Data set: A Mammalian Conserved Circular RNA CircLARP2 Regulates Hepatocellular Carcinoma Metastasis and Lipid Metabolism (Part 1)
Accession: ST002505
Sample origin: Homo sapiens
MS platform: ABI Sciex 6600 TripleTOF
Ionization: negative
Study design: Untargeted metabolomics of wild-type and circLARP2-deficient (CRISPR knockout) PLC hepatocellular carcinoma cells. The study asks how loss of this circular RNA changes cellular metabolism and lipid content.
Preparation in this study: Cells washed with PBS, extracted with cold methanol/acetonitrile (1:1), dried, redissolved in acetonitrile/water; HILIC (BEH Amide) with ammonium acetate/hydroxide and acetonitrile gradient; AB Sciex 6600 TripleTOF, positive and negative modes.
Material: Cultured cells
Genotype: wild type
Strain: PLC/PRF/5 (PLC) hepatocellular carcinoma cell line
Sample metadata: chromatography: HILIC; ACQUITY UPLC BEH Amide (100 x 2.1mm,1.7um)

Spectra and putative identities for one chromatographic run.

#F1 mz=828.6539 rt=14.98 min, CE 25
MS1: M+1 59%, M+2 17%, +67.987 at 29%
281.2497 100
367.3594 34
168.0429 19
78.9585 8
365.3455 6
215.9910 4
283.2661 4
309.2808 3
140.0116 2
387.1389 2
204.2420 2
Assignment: [M-H]- of PE 18:1_24:0, C47H92NO8P (rule-based lipid annotation). Chain lengths come from the fragments; sn-positions and double-bond positions are open.
Annotated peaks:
  367.3594: C24H47O2-
  281.2497: C18H33O2-
  168.0429: C4H11NO4P-
  78.9585: O3P-

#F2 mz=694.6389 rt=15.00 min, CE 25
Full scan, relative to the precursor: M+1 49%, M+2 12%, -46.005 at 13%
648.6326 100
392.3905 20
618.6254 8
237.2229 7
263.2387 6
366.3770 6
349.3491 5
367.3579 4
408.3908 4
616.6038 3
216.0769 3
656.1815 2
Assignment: Ion formula C43H84NO5-; adduct and structure open. Likely class: Sphingolipids.
Annotated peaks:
  648.6326: C42H82NO3- (loss of CH2O2)
  392.3905: C26H50NO-
  349.3491: C24H45O-
  263.2387: C18H31O-
  237.2229: C16H29O-

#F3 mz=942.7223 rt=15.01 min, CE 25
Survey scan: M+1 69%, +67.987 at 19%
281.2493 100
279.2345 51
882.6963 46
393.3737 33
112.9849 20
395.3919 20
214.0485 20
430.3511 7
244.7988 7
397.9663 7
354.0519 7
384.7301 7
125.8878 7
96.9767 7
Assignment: Fragments are those of a phosphatidylcholine. Mass fits PC 44:2, C52H100NO8P, as [M+HCOO]-. Only the total of carbons and double bonds is known.
Annotated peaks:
  882.6963: C51H97NO8P- (loss of C2H4O2)
  281.2493: C18H33O2-
  279.2345: C18H31O2-
  214.0485: C5H13NO6P-

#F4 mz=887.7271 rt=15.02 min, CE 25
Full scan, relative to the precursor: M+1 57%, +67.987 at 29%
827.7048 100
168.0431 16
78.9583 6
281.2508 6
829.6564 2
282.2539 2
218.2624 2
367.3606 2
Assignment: [M+HCOO]- of SM 44:1;O2, C49H99N2O6P (rule-based lipid annotation).
Annotated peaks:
  827.7048: C48H96N2O6P- (loss of C2H4O2)
  168.0431: C4H11NO4P-

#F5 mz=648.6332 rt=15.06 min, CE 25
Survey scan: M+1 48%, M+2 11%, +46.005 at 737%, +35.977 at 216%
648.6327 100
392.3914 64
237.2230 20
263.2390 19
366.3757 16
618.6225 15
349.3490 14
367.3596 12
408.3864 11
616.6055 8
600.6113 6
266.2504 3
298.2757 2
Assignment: Cer 42:1;O2, C42H83NO3, [M-H]- (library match). Sum composition; the individual chains are not resolved. Belongs to ceramide. Co-elutes with F2, which gives this ion as a fragment: possibly formed in the source.
Annotated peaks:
  648.6327: precursor
  408.3864: C26H50NO2-
  392.3914: C26H50NO-
  367.3596: C24H47O2-
  366.3757: C24H48NO-
  349.3490: C24H45O-
  298.2757: C18H36NO2-
  266.2504: C17H32NO-
  263.2390: C18H31O-
  237.2230: C16H29O-

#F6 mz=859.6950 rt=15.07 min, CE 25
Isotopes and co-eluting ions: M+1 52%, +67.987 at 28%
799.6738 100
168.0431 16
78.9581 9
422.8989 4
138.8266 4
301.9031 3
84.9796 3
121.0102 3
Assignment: Level 3: SM 42:1;O2 | C47H95N2O6P | [M+HCOO]-.
Annotated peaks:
  799.6738: C46H92N2O6P- (loss of C2H4O2)
  168.0431: C4H11NO4P-

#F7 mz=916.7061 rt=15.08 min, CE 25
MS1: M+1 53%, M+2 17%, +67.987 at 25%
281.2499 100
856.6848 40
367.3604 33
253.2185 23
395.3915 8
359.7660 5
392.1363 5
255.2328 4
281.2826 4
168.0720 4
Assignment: Lipid: PC 18:1_24:0 (C50H98NO8P, [M+HCOO]-). Chain lengths come from the fragments; sn-positions and double-bond positions are open.
Annotated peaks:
  856.6848: C49H95NO8P- (loss of C2H4O2)
  395.3915: C26H51O2-
  281.2499: C18H33O2-
  255.2328: C16H31O2-
  253.2185: C16H29O2-

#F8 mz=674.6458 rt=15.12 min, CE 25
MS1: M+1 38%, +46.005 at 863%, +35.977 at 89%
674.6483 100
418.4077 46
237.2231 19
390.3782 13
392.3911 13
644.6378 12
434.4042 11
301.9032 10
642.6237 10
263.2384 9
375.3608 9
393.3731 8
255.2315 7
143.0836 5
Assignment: C44H84NO3-; most likely C44H85NO3 as [M-H]-. No structure assigned. Likely class: Sphingolipids.
Annotated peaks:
  674.6483: precursor
  644.6378: C43H82NO2- (loss of CH2O)
  418.4077: C28H52NO-
  392.3911: C26H50NO-
  263.2384: C18H31O-
  237.2231: C16H29O-

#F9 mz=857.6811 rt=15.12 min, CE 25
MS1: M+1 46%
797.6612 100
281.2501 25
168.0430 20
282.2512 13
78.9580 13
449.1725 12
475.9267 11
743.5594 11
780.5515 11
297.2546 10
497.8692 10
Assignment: Level 3: SM 42:2;O2 | C47H93N2O6P | [M+HCOO]-.
Annotated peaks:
  281.2501: C18H33O2-
  168.0430: C4H11NO4P-

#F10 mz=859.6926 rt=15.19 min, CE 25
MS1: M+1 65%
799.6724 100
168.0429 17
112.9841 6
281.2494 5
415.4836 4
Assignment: sphingomyelin; SM 42:1;O2; C47H95N2O6P; [M+HCOO]-. Sum composition; the individual chains are not resolved.
Annotated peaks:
  799.6724: C46H92N2O6P- (loss of C2H4O2)
  281.2494: C18H33O2-
  168.0429: C4H11NO4P-

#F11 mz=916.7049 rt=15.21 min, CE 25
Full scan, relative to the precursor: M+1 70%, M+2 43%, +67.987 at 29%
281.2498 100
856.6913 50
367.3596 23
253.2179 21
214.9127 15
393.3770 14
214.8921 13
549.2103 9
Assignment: C51H99NO10P-; most likely C50H98NO8P as [M+HCOO]-. No structure assigned. Likely class: Glycerophospholipids.
Annotated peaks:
  367.3596: C24H47O2-
  281.2498: C18H33O2-
  253.2179: C16H29O2-

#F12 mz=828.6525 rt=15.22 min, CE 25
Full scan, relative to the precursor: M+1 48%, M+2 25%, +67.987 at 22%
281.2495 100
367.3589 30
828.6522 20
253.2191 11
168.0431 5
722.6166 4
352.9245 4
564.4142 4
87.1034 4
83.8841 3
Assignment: C47H91NO8P-; most likely C47H92NO8P as [M-H]-. No structure assigned. Likely class: Glycerophospholipids.
Annotated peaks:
  828.6522: precursor
  367.3589: C24H47O2-
  281.2495: C18H33O2-
  168.0431: C4H11NO4P-

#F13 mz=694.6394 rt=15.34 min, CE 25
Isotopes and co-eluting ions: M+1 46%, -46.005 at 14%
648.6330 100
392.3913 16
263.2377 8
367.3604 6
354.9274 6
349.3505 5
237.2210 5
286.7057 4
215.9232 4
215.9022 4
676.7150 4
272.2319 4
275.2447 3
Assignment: Ion formula C43H84NO5-; adduct and structure open. Likely class: Sphingolipids.
Annotated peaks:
  648.6330: C42H82NO3- (loss of CH2O2)
  392.3913: C26H50NO-

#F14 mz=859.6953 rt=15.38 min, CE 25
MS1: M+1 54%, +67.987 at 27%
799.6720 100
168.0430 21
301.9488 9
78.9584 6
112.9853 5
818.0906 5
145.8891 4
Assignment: SM 42:1;O2, C47H95N2O6P, [M+HCOO]-; sphingomyelin by its class-specific fragments.
Annotated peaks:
  799.6720: C46H92N2O6P- (loss of C2H4O2)
  168.0430: C4H11NO4P-
  78.9584: O3P-

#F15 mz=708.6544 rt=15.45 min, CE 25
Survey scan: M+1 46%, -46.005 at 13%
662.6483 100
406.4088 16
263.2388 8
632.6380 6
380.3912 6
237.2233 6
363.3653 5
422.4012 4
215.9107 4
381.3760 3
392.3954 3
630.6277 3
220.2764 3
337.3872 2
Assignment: Ion formula C44H86NO5-; adduct and structure open. Likely class: Sphingolipids.
Annotated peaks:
  662.6483: C43H84NO3- (loss of CH2O2)
  632.6380: C42H82NO2- (loss of C2H4O3)
  422.4012: C27H52NO2-
  380.3912: C25H50NO-
  363.3653: C25H47O-
  263.2388: C18H31O-
  237.2233: C16H29O-

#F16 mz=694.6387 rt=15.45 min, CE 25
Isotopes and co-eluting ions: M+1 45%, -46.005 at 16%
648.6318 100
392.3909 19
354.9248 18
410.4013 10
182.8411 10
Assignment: Ion formula C43H84NO5-; adduct and structure open. Likely class: Sphingolipids.
Annotated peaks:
  648.6318: C42H82NO3- (loss of CH2O2)
  410.4013: C26H52NO2-
  392.3909: C26H50NO-

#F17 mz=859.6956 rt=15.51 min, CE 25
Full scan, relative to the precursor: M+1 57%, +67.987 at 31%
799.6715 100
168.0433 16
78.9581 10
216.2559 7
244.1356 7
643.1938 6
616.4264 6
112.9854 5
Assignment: sphingomyelin; SM 42:1;O2; C47H95N2O6P; [M+HCOO]-. Sum composition; the individual chains are not resolved.
Annotated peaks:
  799.6715: C46H92N2O6P- (loss of C2H4O2)
  244.1356: C15H18NO2-
  168.0433: C4H11NO4P-

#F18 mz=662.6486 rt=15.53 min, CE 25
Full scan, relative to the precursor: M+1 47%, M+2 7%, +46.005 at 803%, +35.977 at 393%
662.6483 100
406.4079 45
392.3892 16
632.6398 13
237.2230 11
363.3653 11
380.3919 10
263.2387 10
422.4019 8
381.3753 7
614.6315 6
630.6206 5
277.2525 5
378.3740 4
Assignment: C43H84NO3-; most likely C43H85NO3 as [M-H]-. No structure assigned. Likely class: Sphingolipids.
Annotated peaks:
  662.6483: precursor
  630.6206: C42H80NO2- (loss of CH4O)
  422.4019: C27H52NO2-
  406.4079: C27H52NO-
  381.3753: C25H49O2-
  380.3919: C25H50NO-
  363.3653: C25H47O-
  263.2387: C18H31O-
  237.2230: C16H29O-

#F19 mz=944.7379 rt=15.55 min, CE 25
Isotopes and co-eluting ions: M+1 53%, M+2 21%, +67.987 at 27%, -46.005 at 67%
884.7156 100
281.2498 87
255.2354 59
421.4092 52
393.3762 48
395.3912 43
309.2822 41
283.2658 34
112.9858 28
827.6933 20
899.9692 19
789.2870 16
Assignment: PC 44:1, C52H102NO8P, [M+HCOO]-; phosphatidylcholine by its class-specific fragments.
Annotated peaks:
  884.7156: C51H99NO8P- (loss of C2H4O2)
  827.6933: C49H96O7P-
  395.3912: C26H51O2-
  393.3762: C26H49O2-
  283.2658: C18H35O2-
  281.2498: C18H33O2-

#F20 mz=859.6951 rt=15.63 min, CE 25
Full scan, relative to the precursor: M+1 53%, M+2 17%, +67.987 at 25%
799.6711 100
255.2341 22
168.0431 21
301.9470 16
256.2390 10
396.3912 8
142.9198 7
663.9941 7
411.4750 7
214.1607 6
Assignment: sphingomyelin; SM 42:1;O2; C47H95N2O6P; [M+HCOO]-. Sum composition; the individual chains are not resolved.
Annotated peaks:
  799.6711: C46H92N2O6P- (loss of C2H4O2)
  255.2341: C16H31O2-
  214.1607: C15H20N-
  168.0431: C4H11NO4P-
